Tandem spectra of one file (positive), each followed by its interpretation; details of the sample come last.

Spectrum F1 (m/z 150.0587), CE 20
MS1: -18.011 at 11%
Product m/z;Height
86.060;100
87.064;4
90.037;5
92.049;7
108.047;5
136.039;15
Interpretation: Ion C5H12NO2S+, likely [M+H]+ of C5H11NO2S; structure open. Confidence 0.98. tR 4.4 min.
Peak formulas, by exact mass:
- 86.060 = C4H8NO+ (CH4OS lost)
- 90.037 = C3H8NS+ (C2H4O2 lost)

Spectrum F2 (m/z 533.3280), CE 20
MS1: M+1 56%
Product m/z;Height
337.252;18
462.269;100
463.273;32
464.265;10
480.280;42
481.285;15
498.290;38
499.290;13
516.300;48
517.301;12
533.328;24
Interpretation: Taurocholic acid, C26H45NO7S, [M+NH4]+, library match (level 2). SMILES CC(CCC(O)=NCCS(=O)(=O)O)C1CCC2C3C(O)CC4CC(O)CCC4(C)C3CC(O)C12C A positional isomer or stereoisomer could give the same spectrum. tR 4.4 min.
Peak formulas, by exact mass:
- 462.269 = C26H40NO4S+ (H9NO3 lost)
- 480.280 = C26H42NO5S+ (2 H2O + NH3 lost)
- 498.290 = C26H44NO6S+ (H2O + NH3 lost)
- 516.300 = C26H46NO7S+ (NH3 lost)
- 533.328 = C26H49N2O7S+ precursor

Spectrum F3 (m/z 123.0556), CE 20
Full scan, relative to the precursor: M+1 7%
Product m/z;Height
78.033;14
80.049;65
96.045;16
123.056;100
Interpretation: Nicotinamide, NC(=O)c1cccnc1; C6H6N2O, [M+H]+. No standard was run. Confidence 0.90. tR 4.5 min.
Possible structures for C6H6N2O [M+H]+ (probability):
- Nicotinamide, NC(=O)c1cccnc1, p=90%
- none of these, p=10%
Peak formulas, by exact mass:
- 78.033 = C5H4N+ (CH3NO lost)
- 80.049 = C5H6N+ (HNCO lost)
- 96.045 = C5H6NO+ (HCN lost)
- 123.056 = C6H7N2O+ precursor

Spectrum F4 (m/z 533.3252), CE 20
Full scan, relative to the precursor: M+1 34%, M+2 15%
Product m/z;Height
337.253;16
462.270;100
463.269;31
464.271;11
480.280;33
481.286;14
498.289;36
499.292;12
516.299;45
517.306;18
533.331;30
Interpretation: Tentative: Taurocholic acid (C26H45NO7S, [M+NH4]+), N(CCS(=O)(=O)O)=C(O)CCC(C)C1CCC2C3C(O)CC4CC(O)CCC4(C)C3CC(O)C12C, or a close isomer. tR 4.5 min.
Peak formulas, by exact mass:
- 462.270 = C26H40NO4S+ (H9NO3 lost)
- 480.280 = C26H42NO5S+ (2 H2O + NH3 lost)
- 498.289 = C26H44NO6S+ (H2O + NH3 lost)
- 516.299 = C26H46NO7S+ (NH3 lost)
- 533.331 = C26H49N2O7S+ precursor

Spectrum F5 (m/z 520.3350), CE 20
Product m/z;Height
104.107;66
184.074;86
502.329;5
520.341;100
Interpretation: Ion C26H51NO7P+, likely [M+H]+ of C26H50NO7P; structure open. Confidence 0.95. tR 4.7 min.
Peak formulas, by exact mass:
- 104.107 = C5H14NO+
- 184.074 = C5H15NO4P+
- 502.329 = C26H49NO6P+ (H2O lost)
- 520.341 = C26H51NO7P+ precursor

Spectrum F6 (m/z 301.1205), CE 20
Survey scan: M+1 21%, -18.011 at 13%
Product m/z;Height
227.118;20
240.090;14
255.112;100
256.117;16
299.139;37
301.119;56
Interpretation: Ion C16H17N2O4+, likely [M+H]+ of C16H16N2O4; structure open. Confidence 0.95. tR 4.9 min.
Peak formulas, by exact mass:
- 227.118 = C14H15N2O+ (C2H2O3 lost)
- 255.112 = C15H15N2O2+ (CH2O2 lost)
- 301.119 = C16H17N2O4+ precursor

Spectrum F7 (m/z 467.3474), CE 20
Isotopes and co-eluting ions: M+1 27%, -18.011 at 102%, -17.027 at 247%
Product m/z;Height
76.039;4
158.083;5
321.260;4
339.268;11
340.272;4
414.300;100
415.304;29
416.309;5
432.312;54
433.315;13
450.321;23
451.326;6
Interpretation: Level 3: C26H43NO5 | [M+NH4]+ | Glycoursodeoxycholic acid or isomer | CC(CCC(=O)NCC(=O)O)C1CCC2C3C(O)CC4CC(O)CCC4(C)C3CCC12C. tR 5.1 min.
Peak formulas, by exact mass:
- 76.039 = C2H6NO2+
- 158.083 = C7H12NO3+
- 321.260 = C24H33+ (C2H14N2O5 lost)
- 414.300 = C26H40NO3+ (2 H2O + NH3 lost)
- 432.312 = C26H42NO4+ (H2O + NH3 lost)
- 450.321 = C26H44NO5+ (NH3 lost)

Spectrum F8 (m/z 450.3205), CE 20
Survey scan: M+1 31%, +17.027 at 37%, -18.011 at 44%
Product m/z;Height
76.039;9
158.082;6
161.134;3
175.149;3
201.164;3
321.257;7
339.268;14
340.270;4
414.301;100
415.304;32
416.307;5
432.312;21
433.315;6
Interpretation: [M+H]+ of Glycoursodeoxycholic acid (C26H43NO5); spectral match. CC(CCC(=O)NCC(=O)O)C1CCC2C3C(O)CC4CC(O)CCC4(C)C3CCC12C The isomer Glycohyodeoxycholic acid (CC(CCC(=O)NCC(=O)O)C1CCC2C3CC(O)C4CC(O)CCC4(C)C3CCC12C) fits about as well. Possibly an in-source product of F7. tR 5.1 min.
Peak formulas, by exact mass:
- 76.039 = C2H6NO2+
- 158.082 = C7H12NO3+
- 201.164 = C15H21+
- 321.257 = C24H33+ (C2H11NO5 lost)
- 339.268 = C24H35O+ (C2H9NO4 lost)
- 414.301 = C26H40NO3+ (2 H2O lost)
- 432.312 = C26H42NO4+ (H2O lost)

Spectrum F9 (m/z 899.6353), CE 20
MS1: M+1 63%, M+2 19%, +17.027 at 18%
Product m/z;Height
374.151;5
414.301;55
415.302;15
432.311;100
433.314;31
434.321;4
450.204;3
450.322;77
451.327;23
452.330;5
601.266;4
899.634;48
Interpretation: Ion formula C52H87N2O10+; adduct and structure open. Confidence 1.00. tR 5.1 min.
Peak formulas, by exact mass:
- 414.301 = C26H40NO3+
- 432.311 = C26H42NO4+
- 450.322 = C26H44NO5+
- 899.634 = C52H87N2O10+ precursor

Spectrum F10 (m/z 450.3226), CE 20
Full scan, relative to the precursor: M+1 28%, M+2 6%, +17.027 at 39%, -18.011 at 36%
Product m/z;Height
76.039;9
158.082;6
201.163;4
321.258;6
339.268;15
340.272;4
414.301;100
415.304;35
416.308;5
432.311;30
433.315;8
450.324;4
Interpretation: Level 2: Glycoursodeoxycholic acid | C26H43NO5 | [M+H]+ | CC(CCC(=O)NCC(=O)O)C1CCC2C3C(O)CC4CC(O)CCC4(C)C3CCC12C The isomer Glycohyodeoxycholic acid (CC(CCC(=O)NCC(=O)O)C1CCC2C3CC(O)C4CC(O)CCC4(C)C3CCC12C) fits about as well. tR 5.2 min.
Peak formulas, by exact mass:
- 158.082 = C7H12NO3+
- 201.163 = C15H21+
- 321.258 = C24H33+ (C2H11NO5 lost)
- 339.268 = C24H35O+ (C2H9NO4 lost)
- 414.301 = C26H40NO3+ (2 H2O lost)
- 432.311 = C26H42NO4+ (H2O lost)
- 450.324 = C26H44NO5+ precursor

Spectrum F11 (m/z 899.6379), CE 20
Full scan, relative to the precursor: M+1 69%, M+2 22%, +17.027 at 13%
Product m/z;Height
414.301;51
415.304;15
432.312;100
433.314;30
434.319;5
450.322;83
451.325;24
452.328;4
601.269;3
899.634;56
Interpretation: Ion formula C52H87N2O10+; adduct and structure open. Confidence 1.00. tR 5.2 min.
Peak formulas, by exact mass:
- 414.301 = C26H40NO3+
- 432.312 = C26H42NO4+
- 450.322 = C26H44NO5+
- 899.634 = C52H87N2O10+ precursor

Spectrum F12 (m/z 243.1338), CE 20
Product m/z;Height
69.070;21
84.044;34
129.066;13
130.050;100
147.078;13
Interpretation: Ion C11H19N2O4+, likely [M+H]+ of C11H18N2O4; structure open. Confidence 0.97. tR 5.3 min.
Possible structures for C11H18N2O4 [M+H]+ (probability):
- C=CCCCC(=O)NC(CCC(N)=O)C(=O)O (in silico), p=11%
- none of these, p=89%
Peak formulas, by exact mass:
- 69.070 = C5H9+ (C6H10N2O4 lost)
- 84.044 = C4H6NO+ (C7H13NO3 lost)
- 129.066 = C5H9N2O2+ (C6H10O2 lost)
- 130.050 = C5H8NO3+ (C6H11NO lost)
- 147.078 = C5H11N2O3+ (C6H8O lost)

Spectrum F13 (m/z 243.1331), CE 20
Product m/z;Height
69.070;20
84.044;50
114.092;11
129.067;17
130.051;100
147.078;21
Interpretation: Ion formula C11H19N2O4+; adduct and structure open. Confidence 0.90. tR 5.3 min.
Peak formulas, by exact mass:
- 69.070 = C5H9+ (C6H10N2O4 lost)
- 84.044 = C4H6NO+ (C7H13NO3 lost)
- 114.092 = C6H12NO+ (C5H7NO3 lost)
- 129.067 = C5H9N2O2+ (C6H10O2 lost)
- 130.051 = C5H8NO3+ (C6H11NO lost)
- 147.078 = C5H11N2O3+ (C6H8O lost)

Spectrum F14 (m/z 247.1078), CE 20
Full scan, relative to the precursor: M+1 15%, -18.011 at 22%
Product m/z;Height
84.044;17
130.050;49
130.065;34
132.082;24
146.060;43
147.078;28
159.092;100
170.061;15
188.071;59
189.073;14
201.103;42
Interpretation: Formula C13H14N2O3, ion [M+H]+. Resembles N-Acetyltryptophan (CC(=O)NC(Cc1c[nH]c2ccccc12)C(=O)O) but not peak for peak; possibly an isomer. tR 5.3 min.
Peak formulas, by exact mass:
- 130.065 = C9H8N+ (C4H7NO3 lost)
- 132.082 = C9H10N+ (C4H5NO3 lost)
- 146.060 = C9H8NO+ (C4H7NO2 lost)
- 159.092 = C10H11N2+ (C3H4O3 lost)
- 170.061 = C11H8NO+ (C2H7NO2 lost)
- 188.071 = C11H10NO2+ (C2H5NO lost)
- 201.103 = C12H13N2O+ (CH2O2 lost)

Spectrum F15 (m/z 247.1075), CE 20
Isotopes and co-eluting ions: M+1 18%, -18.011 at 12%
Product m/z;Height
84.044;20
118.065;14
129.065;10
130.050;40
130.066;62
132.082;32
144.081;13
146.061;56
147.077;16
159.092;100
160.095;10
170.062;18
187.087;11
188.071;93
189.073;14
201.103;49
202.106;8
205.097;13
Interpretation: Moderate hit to N-Acetyltryptophan, C(Cc1c[nH]c2ccccc12)(NC(C)=O)C(=O)O; C13H14N2O3 as [M+H]+. The formula is firmer than the structure. tR 5.4 min.
Peak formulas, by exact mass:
- 118.065 = C8H8N+ (C5H7NO3 lost)
- 130.066 = C9H8N+ (C4H7NO3 lost)
- 132.082 = C9H10N+ (C4H5NO3 lost)
- 144.081 = C10H10N+ (C3H5NO3 lost)
- 146.061 = C9H8NO+ (C4H7NO2 lost)
- 159.092 = C10H11N2+ (C3H4O3 lost)
- 170.062 = C11H8NO+ (C2H7NO2 lost)
- 187.087 = C11H11N2O+ (C2H4O2 lost)
- 188.071 = C11H10NO2+ (C2H5NO lost)
- 201.103 = C12H13N2O+ (CH2O2 lost)
- 205.097 = C11H13N2O2+ (C2H2O lost)

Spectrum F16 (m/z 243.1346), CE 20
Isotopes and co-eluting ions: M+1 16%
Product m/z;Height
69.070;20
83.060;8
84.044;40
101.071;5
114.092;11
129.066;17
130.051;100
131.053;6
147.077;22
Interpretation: Ion formula C11H19N2O4+; adduct and structure open. Confidence 1.00. tR 5.4 min.
Peak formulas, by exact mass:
- 69.070 = C5H9+ (C6H10N2O4 lost)
- 83.060 = C4H7N2+ (C7H12O4 lost)
- 84.044 = C4H6NO+ (C7H13NO3 lost)
- 101.071 = C4H9N2O+ (C7H10O3 lost)
- 114.092 = C6H12NO+ (C5H7NO3 lost)
- 129.066 = C5H9N2O2+ (C6H10O2 lost)
- 130.051 = C5H8NO3+ (C6H11NO lost)
- 147.077 = C5H11N2O3+ (C6H8O lost)

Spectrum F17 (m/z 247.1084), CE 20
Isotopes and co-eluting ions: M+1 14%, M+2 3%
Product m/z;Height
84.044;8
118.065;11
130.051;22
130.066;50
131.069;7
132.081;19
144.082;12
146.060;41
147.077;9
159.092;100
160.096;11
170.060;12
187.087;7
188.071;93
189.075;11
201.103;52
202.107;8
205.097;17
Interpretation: [M+H]+, C13H14N2O3, CC(=O)NC(Cc1c[nH]c2ccccc12)C(=O)O, N-Acetyltryptophan [level 2]. tR 5.4 min.
Peak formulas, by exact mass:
- 118.065 = C8H8N+ (piece *c1c[nH]c2ccccc12)
- 130.066 = C9H8N+ indolylmethyl (quinolinium)
- 132.081 = C9H10N+ (piece *Cc1c[nH]c2ccccc12)
- 144.082 = C10H10N+ (C3H5NO3 lost)
- 146.060 = C9H8NO+ (C4H7NO2 lost)
- 159.092 = C10H11N2+ tryptophan immonium
- 170.060 = C11H8NO+ (C2H7NO2 lost)
- 187.087 = C11H11N2O+ (C2H4O2 lost)
- 188.071 = C11H10NO2+ (piece *C(Cc1c[nH]c2ccccc12)C(=O)O)
- 201.103 = C12H13N2O+ (CH2O2 lost)
- 205.097 = C11H13N2O2+ (C2H2O lost)

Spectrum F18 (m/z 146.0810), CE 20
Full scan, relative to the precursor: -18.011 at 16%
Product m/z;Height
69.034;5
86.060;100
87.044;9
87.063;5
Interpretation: Putatively 4-acetamidobutanoate (C6H11NO3, [M+H]+): CC(=O)NCCCC(=O)O. tR 5.5 min.
Peak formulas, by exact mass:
- 69.034 = C4H5O+ (C2H7NO2 lost)
- 86.060 = C4H8NO+ (piece *CCNC(C)=O)
- 87.044 = C4H7O2+ (piece *CCCC(=O)O)

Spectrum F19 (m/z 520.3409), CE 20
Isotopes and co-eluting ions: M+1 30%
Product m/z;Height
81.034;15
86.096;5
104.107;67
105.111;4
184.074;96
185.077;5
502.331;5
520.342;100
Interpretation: Fragments are those of a lysophosphatidylcholine. Mass fits LPC 18:2, C26H50NO7P, as [M+H]+. Double-bond position and branching are not determined. tR 5.6 min.
Peak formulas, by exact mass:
- 81.034 = C5H5O+
- 86.096 = C5H12N+
- 104.107 = C5H14NO+
- 184.074 = C5H15NO4P+
- 502.331 = C26H49NO6P+ (H2O lost)
- 520.342 = C26H51NO7P+ precursor

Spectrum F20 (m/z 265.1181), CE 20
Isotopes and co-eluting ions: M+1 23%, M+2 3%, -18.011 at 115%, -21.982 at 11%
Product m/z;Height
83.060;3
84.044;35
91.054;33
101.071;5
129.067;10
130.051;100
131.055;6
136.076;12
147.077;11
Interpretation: Phenylacetylglutamine, C13H16N2O4, [M+H]+, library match (level 2). SMILES NC(=O)CCC(NC(=O)Cc1ccccc1)C(=O)O. tR 5.6 min.
Peak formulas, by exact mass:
- 83.060 = C4H7N2+ (C9H10O4 lost)
- 84.044 = C4H6NO+ (C9H11NO3 lost)
- 91.054 = C7H7+ benzyl/tropylium
- 101.071 = C4H9N2O+ (C9H8O3 lost)
- 129.067 = C5H9N2O2+ (C8H8O2 lost)
- 130.051 = C5H8NO3+ (piece *C(CCC(N)=O)C(=O)O)
- 136.076 = C8H10NO+ (piece *NC(=O)Cc1ccccc1)
- 147.077 = C5H11N2O3+ (piece *NC(CCC(N)=O)C(=O)O)

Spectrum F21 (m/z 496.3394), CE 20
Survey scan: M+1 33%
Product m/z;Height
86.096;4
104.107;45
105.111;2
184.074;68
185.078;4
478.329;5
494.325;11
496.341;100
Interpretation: Fragments are those of a lysophosphatidylcholine. Mass fits LPC 16:0, C24H50NO7P, as [M+H]+. tR 5.6 min.
Peak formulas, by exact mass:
- 86.096 = C5H12N+
- 104.107 = C5H14NO+
- 184.074 = C5H15NO4P+
- 478.329 = C24H49NO6P+ (H2O lost)
- 496.341 = C24H51NO7P+ precursor

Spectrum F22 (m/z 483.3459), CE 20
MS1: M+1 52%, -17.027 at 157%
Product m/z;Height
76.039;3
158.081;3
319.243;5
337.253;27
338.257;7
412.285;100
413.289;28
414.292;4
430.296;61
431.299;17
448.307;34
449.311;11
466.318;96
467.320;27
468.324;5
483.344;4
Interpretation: Ion formula C26H47N2O6+; adduct and structure open. Confidence 1.00. tR 5.6 min.
Peak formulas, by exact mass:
- 319.243 = C24H31+ (C2H16N2O6 lost)
- 412.285 = C26H38NO3+ (H9NO3 lost)
- 430.296 = C26H40NO4+ (2 H2O + NH3 lost)
- 448.307 = C26H42NO5+ (H2O + NH3 lost)
- 466.318 = C26H44NO6+ (NH3 lost)
- 483.344 = C26H47N2O6+ precursor

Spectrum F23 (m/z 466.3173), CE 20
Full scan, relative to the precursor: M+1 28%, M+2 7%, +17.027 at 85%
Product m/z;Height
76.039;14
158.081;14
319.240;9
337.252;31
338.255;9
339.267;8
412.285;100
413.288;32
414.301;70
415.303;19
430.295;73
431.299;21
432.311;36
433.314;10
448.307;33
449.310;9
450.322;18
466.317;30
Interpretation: [M+H]+ of C26H43NO6. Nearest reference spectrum glycocholic acid, CC(CCC(=O)NCC(=O)O)C1CCC2C3C(O)CC4CC(O)CCC4(C)C3CC(O)C12C; the fit is partial, so an isomer is as likely. The spectrum does not separate it from glycohyocholic acid (CC(CCC(=O)NCC(=O)O)C1CCC2C3C(O)C(O)C4CC(O)CCC4(C)C3CCC12C). May be an in-source fragment of F22. tR 5.6 min.
Peak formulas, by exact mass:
- 158.081 = C7H12NO3+
- 337.252 = C24H33O+ (C2H11NO5 lost)
- 412.285 = C26H38NO3+ (3 H2O lost)
- 430.295 = C26H40NO4+ (2 H2O lost)
- 448.307 = C26H42NO5+ (H2O lost)
- 466.317 = C26H44NO6+ precursor

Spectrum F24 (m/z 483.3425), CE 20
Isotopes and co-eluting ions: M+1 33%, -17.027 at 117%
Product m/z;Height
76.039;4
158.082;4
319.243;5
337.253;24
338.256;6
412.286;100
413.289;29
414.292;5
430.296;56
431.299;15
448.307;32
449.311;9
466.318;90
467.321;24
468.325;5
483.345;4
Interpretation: Ion formula C26H47N2O6+; adduct and structure open. Confidence 1.00. tR 5.6 min.
Peak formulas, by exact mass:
- 319.243 = C24H31+ (C2H16N2O6 lost)
- 412.286 = C26H38NO3+ (H9NO3 lost)
- 430.296 = C26H40NO4+ (2 H2O + NH3 lost)
- 448.307 = C26H42NO5+ (H2O + NH3 lost)
- 466.318 = C26H44NO6+ (NH3 lost)
- 483.345 = C26H47N2O6+ precursor

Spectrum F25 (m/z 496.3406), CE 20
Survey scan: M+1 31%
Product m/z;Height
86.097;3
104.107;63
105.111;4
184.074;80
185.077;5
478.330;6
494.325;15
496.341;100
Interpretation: LPC 16:0, C24H50NO7P, [M+H]+; lysophosphatidylcholine by its class-specific fragments. tR 5.6 min.
Peak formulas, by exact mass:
- 86.097 = C5H12N+
- 104.107 = C5H14NO+
- 184.074 = C5H15NO4P+
- 478.330 = C24H49NO6P+ (H2O lost)
- 496.341 = C24H51NO7P+ precursor

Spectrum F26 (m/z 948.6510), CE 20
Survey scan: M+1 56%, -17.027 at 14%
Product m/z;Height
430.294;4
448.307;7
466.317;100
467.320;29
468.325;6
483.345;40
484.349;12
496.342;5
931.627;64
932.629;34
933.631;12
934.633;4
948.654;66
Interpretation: [2M+NH4]+ of C26H43NO6: glycocholic acid, CC(CCC(=O)NCC(=O)O)C1CCC2C3C(O)CC4CC(O)CCC4(C)C3CC(O)C12C, or an isomer much like it. This ion alone may not settle the call. Confidence 0.90. tR 5.7 min.
Peak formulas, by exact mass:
- 931.627 = C52H87N2O12+ (NH3 lost)
- 932.629 = C51H86N3O12+ (CH4 lost)
- 948.654 = C52H90N3O12+ precursor

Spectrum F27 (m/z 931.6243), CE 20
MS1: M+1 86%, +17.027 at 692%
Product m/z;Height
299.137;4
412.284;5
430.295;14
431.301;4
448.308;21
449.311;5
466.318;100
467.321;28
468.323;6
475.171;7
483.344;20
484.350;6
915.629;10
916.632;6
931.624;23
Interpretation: Ion formula C52H87N2O12+; adduct and structure open. Likely class: Steroids and steroid derivatives. Confidence 0.99. tR 5.7 min.
Peak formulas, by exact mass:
- 430.295 = C26H40NO4+
- 448.308 = C26H42NO5+
- 466.318 = C26H44NO6+
- 931.624 = C52H87N2O12+ precursor

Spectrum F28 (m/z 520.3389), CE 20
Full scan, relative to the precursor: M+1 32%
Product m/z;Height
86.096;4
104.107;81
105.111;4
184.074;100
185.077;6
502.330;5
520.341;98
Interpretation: lysophosphatidylcholine; LPC 18:2; C26H50NO7P; [M+H]+. The chain is known only by its carbons and double bonds. tR 5.8 min.
Peak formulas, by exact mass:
- 104.107 = C5H14NO+
- 184.074 = C5H15NO4P+
- 502.330 = C26H49NO6P+ (H2O lost)
- 520.341 = C26H51NO7P+ precursor

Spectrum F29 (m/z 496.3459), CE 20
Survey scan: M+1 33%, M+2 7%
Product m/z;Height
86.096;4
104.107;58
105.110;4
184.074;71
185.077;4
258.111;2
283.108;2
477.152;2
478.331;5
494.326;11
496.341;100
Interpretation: Ion formula C24H51NO7P+; adduct and structure open. Confidence 0.99. tR 6.1 min.
Peak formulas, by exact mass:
- 86.096 = C5H12N+
- 104.107 = C5H14NO+
- 184.074 = C5H15NO4P+
- 478.331 = C24H49NO6P+ (H2O lost)
- 496.341 = C24H51NO7P+ precursor

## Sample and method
Organism: Homo sapiens
Instrument: Bruker Impact II QqTOF
Method: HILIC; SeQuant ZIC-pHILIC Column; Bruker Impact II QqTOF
Clinical group: decompensated NAFLD-related cirrhosis
Material: serum
Sample: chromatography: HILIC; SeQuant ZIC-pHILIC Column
Study: Cirrhosis-related metabolomics study
Repository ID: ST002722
